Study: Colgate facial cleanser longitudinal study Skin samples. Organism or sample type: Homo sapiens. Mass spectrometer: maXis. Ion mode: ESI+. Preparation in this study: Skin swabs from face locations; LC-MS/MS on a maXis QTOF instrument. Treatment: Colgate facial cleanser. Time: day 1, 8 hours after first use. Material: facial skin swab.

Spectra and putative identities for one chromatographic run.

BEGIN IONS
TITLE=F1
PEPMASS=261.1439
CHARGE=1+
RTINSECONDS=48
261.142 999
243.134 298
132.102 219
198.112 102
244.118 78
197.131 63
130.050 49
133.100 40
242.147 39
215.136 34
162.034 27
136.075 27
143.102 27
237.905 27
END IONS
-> Ion C11H21N2O5+, likely [M+H]+ of C11H20N2O5; structure open. Confidence 0.97.
Candidates for C11H20N2O5 [M+H]+, with the chance of each: gamma-Glu-Ile, CCC(C)C(NC(=O)CCC(N)C(=O)O)C(=O)O 0.14; gamma-Glutamylleucine, CC(C)CC(NC(=O)CCC(N)C(=O)O)C(=O)O 0.13; 2-[[(4S)-4-amino-4-carboxybutanoyl]amino]hexanoic acid, CCCCC(NC(=O)CCC(N)C(=O)O)C(=O)O 0.06; none of these 0.67
Peaks: 130.050 = C5H8NO3+; 132.102 = C6H14NO2+; 136.075 = C8H10NO+; 198.112 = C10H16NO3+ (loss of CH5NO2); 243.134 = C11H19N2O4+ (loss of H2O); 244.118 = C11H18NO5+ (loss of NH3); 261.142 = C11H21N2O5+ (precursor)

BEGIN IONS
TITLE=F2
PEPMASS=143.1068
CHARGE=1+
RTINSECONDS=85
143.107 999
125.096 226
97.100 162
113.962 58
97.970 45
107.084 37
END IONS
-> Ion C8H15O2+, likely [M+H]+ of C8H14O2; structure open. Confidence 0.95.
Candidates for C8H14O2 [M+H]+, with the chance of each: CCCC1CCCC(=O)O1 0.37; gamma-Octanolactone, CCCCC1CCC(=O)O1 0.07; 4-methyl-3-oxoheptanal, CCCC(C)C(=O)CC=O 0.05; none of these 0.51
Peaks: 97.100 = C7H13+ (loss of CH2O2); 125.096 = C8H13O+ (loss of H2O); 143.107 = C8H15O2+ (precursor)

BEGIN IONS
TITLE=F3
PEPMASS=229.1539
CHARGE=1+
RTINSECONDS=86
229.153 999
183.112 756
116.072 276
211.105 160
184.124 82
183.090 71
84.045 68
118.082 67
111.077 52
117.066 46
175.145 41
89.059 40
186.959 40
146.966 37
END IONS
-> Ion C11H21N2O3+, likely [M+H]+ of C11H20N2O3; structure open. Confidence 0.94.
Peaks: 84.045 = C4H6NO+; 116.072 = C5H10NO2+; 117.066 = C4H9N2O2+; 175.145 = C8H19N2O2+ (loss of C3H2O); 183.112 = C9H15N2O2+ (loss of C2H6O); 229.153 = C11H21N2O3+ (precursor)

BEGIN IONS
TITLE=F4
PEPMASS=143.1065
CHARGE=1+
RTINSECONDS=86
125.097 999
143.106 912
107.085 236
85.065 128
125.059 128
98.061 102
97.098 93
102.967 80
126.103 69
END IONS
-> Ion C8H15O2+, likely [M+H]+ of C8H14O2; structure open. Confidence 0.98.
Candidates for C8H14O2 [M+H]+, with the chance of each: gamma-Octanolactone, CCCCC1CCC(=O)O1 0.10; 3,6-Octanedione, CCC(=O)CCC(=O)CC 0.04; 6-methylheptane-2,5-dione, CC(=O)CCC(=O)C(C)C 0.04; 3-methylheptane-2,6-dione, CC(=O)CCC(C)C(C)=O 0.03; 2,5-Octanedione, CCCC(=O)CCC(C)=O 0.03; none of these 0.76
Peaks: 85.065 = C5H9O+ (loss of C3H6O); 107.085 = C8H11+ (loss of 2 H2O); 125.097 = C8H13O+ (loss of H2O); 143.106 = C8H15O2+ (precursor)

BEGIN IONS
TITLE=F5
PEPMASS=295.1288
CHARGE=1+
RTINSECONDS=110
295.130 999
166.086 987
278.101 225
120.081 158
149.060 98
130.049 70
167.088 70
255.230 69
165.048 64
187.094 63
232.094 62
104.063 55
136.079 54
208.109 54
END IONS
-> [M+H]+ of C14H18N2O5. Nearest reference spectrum Glutamylphenylalanine, O=C(CCC(N)C(=O)O)NC(Cc1ccccc1)C(=O)O; the fit is partial, so an isomer is as likely.
Peaks: 120.081 = C8H10N+; 130.049 = C5H8NO3+; 149.060 = C9H9O2+; 166.086 = C9H12NO2+; 278.101 = C14H16NO5+ (loss of NH3); 295.130 = C14H19N2O5+ (precursor)

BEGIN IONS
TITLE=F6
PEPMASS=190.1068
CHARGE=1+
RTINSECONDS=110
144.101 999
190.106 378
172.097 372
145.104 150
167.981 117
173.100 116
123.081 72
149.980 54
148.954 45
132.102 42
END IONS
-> Ion formula C8H16NO4+; adduct and structure open. Likely class: Carboxylic acids and derivatives. Confidence 1.00.
Peaks: 132.102 = C6H14NO2+ (loss of C2H2O2); 144.101 = C7H14NO2+ (loss of CH2O2); 172.097 = C8H14NO3+ (loss of H2O); 190.106 = C8H16NO4+ (precursor)

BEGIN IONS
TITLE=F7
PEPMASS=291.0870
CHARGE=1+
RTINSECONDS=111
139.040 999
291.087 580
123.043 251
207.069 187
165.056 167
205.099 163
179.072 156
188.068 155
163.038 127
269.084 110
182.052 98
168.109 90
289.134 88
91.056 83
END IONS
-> Ion C15H15O6+, likely [M+H]+ of C15H14O6; structure open. Likely class: Flavonoids. Confidence 0.91.
Candidates for C15H14O6 [M+H]+, with the chance of each: epicatechin, Oc1cc(O)c2c(c1)OC(c1ccc(O)c(O)c1)C(O)C2 0.34; Oc1cc(O)c2c(c1)OC(c1cc(O)c(O)c(O)c1)CC2 0.05; 3`,4,4`,5,7-Pentahydroxyflavan, Oc1cc(O)c2c(c1)OC(c1ccc(O)c(O)c1)CC2O 0.03; none of these 0.58
Peaks: 123.043 = C7H7O2+; 139.040 = C7H7O3+; 163.038 = C9H7O3+; 165.056 = C9H9O3+; 179.072 = C10H11O3+; 291.087 = C15H15O6+ (precursor)

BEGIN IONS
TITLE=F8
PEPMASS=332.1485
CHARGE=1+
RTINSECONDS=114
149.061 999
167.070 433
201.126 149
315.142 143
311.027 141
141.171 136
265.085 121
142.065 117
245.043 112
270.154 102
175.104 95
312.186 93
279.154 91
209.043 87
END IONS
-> Ion formula C18H22NO5+; adduct and structure open. Confidence 0.94.
Peaks: 142.065 = C10H8N+; 149.061 = C9H9O2+; 167.070 = C9H11O3+; 245.043 = C13H9O5+ (loss of C5H13N); 265.085 = C17H13O3+ (loss of CH9NO2)

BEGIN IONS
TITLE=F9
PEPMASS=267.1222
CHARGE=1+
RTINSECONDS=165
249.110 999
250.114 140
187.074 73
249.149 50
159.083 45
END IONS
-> Ion formula C14H19O5+; adduct and structure open. Possibly formed in the source. Confidence 0.92.
Peaks: 187.074 = C12H11O2+ (loss of C2H8O3); 249.110 = C14H17O4+ (loss of H2O)

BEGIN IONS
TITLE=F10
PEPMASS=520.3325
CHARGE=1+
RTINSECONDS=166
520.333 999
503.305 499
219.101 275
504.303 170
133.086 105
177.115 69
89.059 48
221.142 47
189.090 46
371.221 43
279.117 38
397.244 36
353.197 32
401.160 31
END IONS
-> Ion formula C22H50NO12+; adduct and structure open. Confidence 1.00.
Peaks: 89.059 = C4H9O2+; 133.086 = C6H13O3+; 189.090 = C12H13O2+; 219.101 = C13H15O3+; 503.305 = C22H47O12+ (loss of NH3); 504.303 = C21H46NO12+ (loss of CH4); 520.333 = C22H50NO12+ (precursor)

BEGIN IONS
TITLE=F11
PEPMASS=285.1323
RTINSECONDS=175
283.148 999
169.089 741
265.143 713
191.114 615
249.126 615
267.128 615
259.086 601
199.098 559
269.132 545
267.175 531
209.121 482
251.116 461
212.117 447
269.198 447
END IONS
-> Unassigned.

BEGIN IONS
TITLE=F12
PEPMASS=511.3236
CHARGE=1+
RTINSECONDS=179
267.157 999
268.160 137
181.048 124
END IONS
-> Ion formula C26H48NaO8+; adduct and structure open. Confidence 0.98.
Peaks: 267.157 = C13H24NaO4+

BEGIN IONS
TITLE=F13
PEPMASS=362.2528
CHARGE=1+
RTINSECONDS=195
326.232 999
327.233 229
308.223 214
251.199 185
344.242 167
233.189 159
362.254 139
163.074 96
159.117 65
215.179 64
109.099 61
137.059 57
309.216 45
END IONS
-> Ion C18H36NO6+, likely [M+H]+ of C18H35NO6; structure open. Confidence 0.96.
Candidates for C18H35NO6 [M+H]+, with the chance of each: O=C(O)CNC(=O)CCCCCCCC(O)C(O)CCCCCCO (in silico) 0.17; none of these 0.83
Peaks: 137.059 = C8H9O2+; 159.117 = C12H15+; 163.074 = C10H11O2+; 215.179 = C16H23+; 233.189 = C16H25O+; 251.199 = C16H27O2+; 308.223 = C18H30NO3+ (loss of 3 H2O); 326.232 = C18H32NO4+ (loss of 2 H2O); 344.242 = C18H34NO5+ (loss of H2O); 362.254 = C18H36NO6+ (precursor)

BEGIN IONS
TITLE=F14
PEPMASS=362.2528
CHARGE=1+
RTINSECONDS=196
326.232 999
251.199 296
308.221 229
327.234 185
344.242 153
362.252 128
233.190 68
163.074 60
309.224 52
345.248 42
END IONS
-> Ion C18H36NO6+, likely [M+H]+ of C18H35NO6; structure open. Confidence 0.98.
Candidates for C18H35NO6 [M+H]+, with the chance of each: O=C(O)CNC(=O)CCCCCCCC(O)C(O)CCCCCCO (in silico) 0.17; none of these 0.83
Peaks: 233.190 = C16H25O+; 251.199 = C16H27O2+; 308.221 = C18H30NO3+ (loss of 3 H2O); 326.232 = C18H32NO4+ (loss of 2 H2O); 344.242 = C18H34NO5+ (loss of H2O); 362.252 = C18H36NO6+ (precursor)

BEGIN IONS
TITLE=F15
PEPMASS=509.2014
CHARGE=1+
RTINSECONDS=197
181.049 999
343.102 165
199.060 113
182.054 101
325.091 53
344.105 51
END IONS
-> Ion C25H33O11+, likely [M+H]+ of C25H32O11; structure open. Likely class: Tannins. Confidence 0.98.
Peaks: 181.049 = C9H9O4+; 199.060 = C9H11O5+; 325.091 = C15H17O8+; 343.102 = C15H19O9+

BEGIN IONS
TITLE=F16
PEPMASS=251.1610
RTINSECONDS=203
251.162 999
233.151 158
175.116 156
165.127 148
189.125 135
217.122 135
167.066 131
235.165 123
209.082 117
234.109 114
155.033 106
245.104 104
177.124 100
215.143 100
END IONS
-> Not annotated.

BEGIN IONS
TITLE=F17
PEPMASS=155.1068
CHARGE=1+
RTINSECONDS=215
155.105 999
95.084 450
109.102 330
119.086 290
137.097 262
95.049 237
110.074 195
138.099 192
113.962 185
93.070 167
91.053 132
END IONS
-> [M+H]+ of C9H14O2. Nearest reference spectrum Godecke, O=C1CC2(CCCCC2)CO1; the fit is partial, so an isomer is as likely.
Peaks: 91.053 = C7H7+ (loss of C2H8O2); 93.070 = C7H9+ (loss of C2H6O2); 95.084 = C7H11+ (loss of C2H4O2); 109.102 = C8H13+ (loss of CH2O2); 119.086 = C9H11+ (loss of 2 H2O); 137.097 = C9H13O+ (loss of H2O)

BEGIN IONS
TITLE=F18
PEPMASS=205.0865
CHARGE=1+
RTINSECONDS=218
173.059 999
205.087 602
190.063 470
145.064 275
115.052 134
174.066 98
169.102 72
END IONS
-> Ion formula C12H13O3+; adduct and structure open. Confidence 1.00.
Peaks: 145.064 = C10H9O+ (loss of C2H4O2); 173.059 = C11H9O2+ (loss of CH4O); 205.087 = C12H13O3+ (precursor)

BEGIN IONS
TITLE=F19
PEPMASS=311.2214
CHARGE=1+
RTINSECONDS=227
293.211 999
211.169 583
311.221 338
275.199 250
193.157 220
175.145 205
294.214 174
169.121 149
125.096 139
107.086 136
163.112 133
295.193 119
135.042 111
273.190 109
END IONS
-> Ion formula C18H31O4+; adduct and structure open. Confidence 0.97.
Peaks: 107.086 = C8H11+; 125.096 = C8H13O+; 163.112 = C11H15O+; 211.169 = C13H23O2+; 275.199 = C18H27O2+ (loss of 2 H2O); 293.211 = C18H29O3+ (loss of H2O); 295.193 = C17H27O4+ (loss of CH4); 311.221 = C18H31O4+ (precursor)

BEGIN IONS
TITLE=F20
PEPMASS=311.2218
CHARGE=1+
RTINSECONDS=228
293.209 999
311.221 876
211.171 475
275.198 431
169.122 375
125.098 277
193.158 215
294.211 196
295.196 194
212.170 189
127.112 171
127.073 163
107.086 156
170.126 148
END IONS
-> Ion formula C18H31O4+; adduct and structure open. Confidence 0.93.
Peaks: 107.086 = C8H11+; 127.112 = C8H15O+; 169.122 = C10H17O2+; 193.158 = C13H21O+; 211.171 = C13H23O2+; 293.209 = C18H29O3+ (loss of H2O); 311.221 = C18H31O4+ (precursor)

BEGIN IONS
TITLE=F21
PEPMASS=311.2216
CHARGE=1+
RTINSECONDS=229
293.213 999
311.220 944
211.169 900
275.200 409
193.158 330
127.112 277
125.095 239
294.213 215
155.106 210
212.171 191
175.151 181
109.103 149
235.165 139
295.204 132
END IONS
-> Ion formula C18H31O4+; adduct and structure open. Confidence 0.99.
Peaks: 125.095 = C8H13O+; 127.112 = C8H15O+; 155.106 = C9H15O2+; 193.158 = C13H21O+; 211.169 = C13H23O2+; 275.200 = C18H27O2+ (loss of 2 H2O); 293.213 = C18H29O3+ (loss of H2O); 311.220 = C18H31O4+ (precursor)

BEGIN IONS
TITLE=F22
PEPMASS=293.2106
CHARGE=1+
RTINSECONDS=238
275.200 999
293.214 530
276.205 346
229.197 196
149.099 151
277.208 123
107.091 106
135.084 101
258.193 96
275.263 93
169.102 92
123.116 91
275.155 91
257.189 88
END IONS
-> Ion formula C18H29O3+; adduct and structure open. Confidence 0.98.
Peaks: 123.116 = C9H15+; 229.197 = C17H25+ (loss of CH2O2 + H2O); 257.189 = C18H25O+ (loss of 2 H2O); 275.200 = C18H27O2+ (loss of H2O); 293.214 = C18H29O3+ (precursor)

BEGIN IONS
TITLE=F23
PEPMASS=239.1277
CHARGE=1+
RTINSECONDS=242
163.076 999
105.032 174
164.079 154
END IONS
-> Ion C13H19O4+, likely [M+H]+ of C13H18O4; structure open. Confidence 1.00.
Candidates for C13H18O4 [M+H]+, with the chance of each: 1-(2-hydroxypropoxy)propan-2-yl benzoate, CC(O)COCC(C)OC(=O)c1ccccc1 0.30; 3-(3-hydroxypropoxy)propyl benzoate, O=C(OCCCOCCCO)c1ccccc1 0.12; 2-(2-hydroxypropoxy)propyl benzoate, CC(O)COC(C)COC(=O)c1ccccc1 0.06; 1-(1-hydroxypropan-2-yloxy)propan-2-yl benzoate, CC(CO)OCC(C)OC(=O)c1ccccc1 0.06; 2-(1-hydroxypropan-2-yloxy)propyl benzoate, CC(CO)OC(C)COC(=O)c1ccccc1 0.03; none of these 0.43
Peaks: 105.032 = C7H5O+; 163.076 = C10H11O2+ (loss of C3H8O2)

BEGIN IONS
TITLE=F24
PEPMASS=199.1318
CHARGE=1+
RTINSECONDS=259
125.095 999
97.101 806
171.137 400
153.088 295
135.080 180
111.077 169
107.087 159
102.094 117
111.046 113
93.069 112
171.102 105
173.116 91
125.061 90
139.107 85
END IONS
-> Ion formula C11H19O3+; adduct and structure open. Confidence 1.00.
Peaks: 93.069 = C7H9+; 97.101 = C7H13+; 107.087 = C8H11+ (loss of C3H8O3); 125.061 = C7H9O2+ (loss of C4H10O); 125.095 = C8H13O+ (loss of C3H6O2); 135.080 = C9H11O+ (loss of C2H8O2); 171.102 = C9H15O3+ (loss of C2H4); 171.137 = C10H19O2+ (loss of CO); 173.116 = C9H17O3+ (loss of C2H2)

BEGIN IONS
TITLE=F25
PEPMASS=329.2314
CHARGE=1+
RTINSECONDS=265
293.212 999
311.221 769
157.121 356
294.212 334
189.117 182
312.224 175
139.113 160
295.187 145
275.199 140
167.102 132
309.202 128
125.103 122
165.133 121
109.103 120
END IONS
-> Ion formula C18H33O5+; adduct and structure open. Confidence 0.94.
Peaks: 139.113 = C9H15O+; 275.199 = C18H27O2+ (loss of 3 H2O); 293.212 = C18H29O3+ (loss of 2 H2O); 311.221 = C18H31O4+ (loss of H2O)

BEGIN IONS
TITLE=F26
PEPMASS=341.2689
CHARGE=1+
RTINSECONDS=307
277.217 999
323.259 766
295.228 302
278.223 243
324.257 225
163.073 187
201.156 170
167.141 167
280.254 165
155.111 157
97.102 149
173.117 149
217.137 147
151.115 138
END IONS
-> Ion formula C20H37O4+; adduct and structure open. Confidence 0.94.
Peaks: 97.102 = C7H13+; 173.117 = C9H17O3+; 277.217 = C18H29O2+ (loss of C2H8O2); 295.228 = C18H31O3+ (loss of C2H6O); 323.259 = C20H35O3+ (loss of H2O)

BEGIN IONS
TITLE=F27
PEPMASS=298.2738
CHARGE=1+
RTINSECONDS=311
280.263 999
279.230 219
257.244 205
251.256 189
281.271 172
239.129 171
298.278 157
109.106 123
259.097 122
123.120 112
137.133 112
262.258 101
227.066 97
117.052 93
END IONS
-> Ion formula C18H36NO2+; adduct and structure open. Confidence 0.98.
Peaks: 137.133 = C10H17+; 280.263 = C18H34NO+ (loss of H2O); 298.278 = C18H36NO2+ (precursor)

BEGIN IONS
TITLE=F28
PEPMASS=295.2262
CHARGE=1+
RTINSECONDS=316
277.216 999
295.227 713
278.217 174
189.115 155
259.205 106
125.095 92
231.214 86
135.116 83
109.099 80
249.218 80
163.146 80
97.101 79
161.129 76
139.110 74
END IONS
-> Ion formula C18H31O3+; adduct and structure open. Confidence 1.00.
Peaks: 97.101 = C7H13+; 125.095 = C8H13O+; 135.116 = C10H15+; 259.205 = C18H27O+ (loss of 2 H2O); 277.216 = C18H29O2+ (loss of H2O); 295.227 = C18H31O3+ (precursor)

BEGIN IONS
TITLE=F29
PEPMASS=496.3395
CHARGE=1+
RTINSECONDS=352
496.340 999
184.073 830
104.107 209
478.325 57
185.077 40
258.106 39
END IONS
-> lysophosphatidylcholine; LPC 16:0; C24H50NO7P; [M+H]+.
Peaks: 104.107 = C5H14NO+; 184.073 = C5H15NO4P+; 496.340 = C24H51NO7P+ (precursor)

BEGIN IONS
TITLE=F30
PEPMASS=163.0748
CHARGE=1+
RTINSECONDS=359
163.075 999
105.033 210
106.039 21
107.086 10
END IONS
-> Ion formula C10H11O2+; adduct and structure open. Possibly formed in the source. Confidence 0.98.
Peaks: 105.033 = C7H5O+ (loss of C3H6O); 107.086 = C8H11+ (loss of C2O2); 163.075 = C10H11O2+ (precursor)

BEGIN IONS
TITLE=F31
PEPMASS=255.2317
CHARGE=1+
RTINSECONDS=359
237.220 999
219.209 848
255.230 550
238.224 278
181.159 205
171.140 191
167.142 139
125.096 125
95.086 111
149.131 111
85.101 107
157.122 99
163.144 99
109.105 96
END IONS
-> Ion formula C16H31O2+; adduct and structure open. Confidence 1.00.
Peaks: 85.101 = C6H13+; 95.086 = C7H11+; 125.096 = C8H13O+; 157.122 = C9H17O2+ (loss of C7H14); 167.142 = C11H19O+ (loss of C5H12O); 171.140 = C10H19O2+ (loss of C6H12); 181.159 = C12H21O+ (loss of C4H10O); 219.209 = C16H27+ (loss of 2 H2O); 237.220 = C16H29O+ (loss of H2O); 255.230 = C16H31O2+ (precursor)

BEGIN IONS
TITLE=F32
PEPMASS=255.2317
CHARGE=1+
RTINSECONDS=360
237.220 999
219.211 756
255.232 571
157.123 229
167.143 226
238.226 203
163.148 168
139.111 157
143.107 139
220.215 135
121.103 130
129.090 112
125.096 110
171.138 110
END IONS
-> Ion formula C16H31O2+; adduct and structure open. Confidence 1.00.
Peaks: 121.103 = C9H13+; 125.096 = C8H13O+; 129.090 = C7H13O2+; 139.111 = C9H15O+; 143.107 = C8H15O2+; 157.123 = C9H17O2+ (loss of C7H14); 167.143 = C11H19O+ (loss of C5H12O); 171.138 = C10H19O2+ (loss of C6H12); 219.211 = C16H27+ (loss of 2 H2O); 237.220 = C16H29O+ (loss of H2O); 255.232 = C16H31O2+ (precursor)

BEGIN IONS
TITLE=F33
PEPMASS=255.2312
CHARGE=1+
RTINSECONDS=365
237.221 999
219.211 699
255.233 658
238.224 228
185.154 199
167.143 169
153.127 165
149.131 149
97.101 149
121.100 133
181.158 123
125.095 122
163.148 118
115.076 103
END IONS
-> Ion formula C16H31O2+; adduct and structure open. Confidence 1.00.
Peaks: 97.101 = C7H13+; 115.076 = C6H11O2+; 121.100 = C9H13+; 125.095 = C8H13O+; 153.127 = C10H17O+; 167.143 = C11H19O+ (loss of C5H12O); 181.158 = C12H21O+ (loss of C4H10O); 185.154 = C11H21O2+ (loss of C5H10); 219.211 = C16H27+ (loss of 2 H2O); 237.221 = C16H29O+ (loss of H2O); 255.233 = C16H31O2+ (precursor)
